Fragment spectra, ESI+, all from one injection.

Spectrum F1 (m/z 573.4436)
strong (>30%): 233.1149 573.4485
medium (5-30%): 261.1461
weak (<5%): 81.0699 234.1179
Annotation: Unassigned. Observed at 7.2 min.

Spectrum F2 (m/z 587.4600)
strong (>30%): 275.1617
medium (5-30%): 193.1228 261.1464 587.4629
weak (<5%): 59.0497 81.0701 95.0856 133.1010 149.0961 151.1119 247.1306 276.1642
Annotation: Unassigned. Observed at 7.2 min.

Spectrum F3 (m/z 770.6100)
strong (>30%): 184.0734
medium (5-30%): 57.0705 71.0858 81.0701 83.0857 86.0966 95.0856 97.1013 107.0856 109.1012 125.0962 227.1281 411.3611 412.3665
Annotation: [M+H]+ of PC O-36:3, C44H84NO7P (rule-based lipid annotation). Only the total of carbons and double bonds is known. Observed at 7.2 min.
Peak formulas, by exact mass: 57.0705 = C4H9+; 71.0858 = C5H11+; 81.0701 = C6H9+; 83.0857 = C6H11+; 86.0966 = C5H12N+; 95.0856 = C7H11+; 97.1013 = C7H13+; 107.0856 = C8H11+; 109.1012 = C8H13+; 184.0734 = C5H15NO4P+; 227.1281 = C12H19O4+; 411.3611 = C29H47O+

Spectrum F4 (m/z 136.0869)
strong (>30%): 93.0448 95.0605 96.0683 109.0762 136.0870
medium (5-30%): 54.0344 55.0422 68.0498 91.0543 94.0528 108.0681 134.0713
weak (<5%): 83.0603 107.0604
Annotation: Ion formula C7H10N3+; adduct and structure open. Observed at 7.3 min.
Peak formulas, by exact mass: 54.0344 = C3H4N+ (C4H6N2 lost); 68.0498 = C4H6N+ (C3H4N2 lost); 93.0448 = C5H5N2+ (C2H5N lost); 94.0528 = C5H6N2+•; 95.0605 = C5H7N2+ (C2H3N lost); 107.0604 = C6H7N2+ (CH3N lost); 108.0681 = C6H8N2+•; 109.0762 = C6H9N2+ (HCN lost); 136.0870 = C7H10N3+ precursor

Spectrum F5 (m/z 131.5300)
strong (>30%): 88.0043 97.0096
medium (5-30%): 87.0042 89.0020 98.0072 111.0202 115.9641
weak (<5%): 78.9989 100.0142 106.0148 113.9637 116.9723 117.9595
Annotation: Unknown. Observed at 7.3 min.

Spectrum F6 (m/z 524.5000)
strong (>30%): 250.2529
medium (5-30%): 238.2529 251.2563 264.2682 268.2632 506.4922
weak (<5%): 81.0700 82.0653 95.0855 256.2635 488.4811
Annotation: Likely formula C33H65NO3 ([M+H]+, ion C33H66NO3+). Class: Sphingolipids. Observed at 7.4 min.
Peak formulas, by exact mass: 238.2529 = C16H32N+; 250.2529 = C17H32N+; 264.2682 = C18H34N+; 268.2632 = C17H34NO+; 506.4922 = C33H64NO2+ (H2O lost)

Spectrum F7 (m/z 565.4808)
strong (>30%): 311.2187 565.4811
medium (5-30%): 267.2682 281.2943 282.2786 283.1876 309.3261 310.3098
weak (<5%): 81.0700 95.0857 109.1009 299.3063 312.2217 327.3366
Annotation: Unknown. Observed at 7.4 min.

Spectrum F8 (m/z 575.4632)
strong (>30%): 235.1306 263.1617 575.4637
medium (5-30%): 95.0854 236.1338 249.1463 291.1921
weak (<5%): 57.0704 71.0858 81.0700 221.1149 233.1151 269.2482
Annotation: Unassigned. Observed at 7.4 min.

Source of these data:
Organism: Homo sapiens
MS platform: Q Exactive
Material: vagina
Extract: ethanol-water (9:1)
Method: C18 positive ESI, Q Exactive
Clinical group: healthy
Project: Amerindians UrbanizationGradient
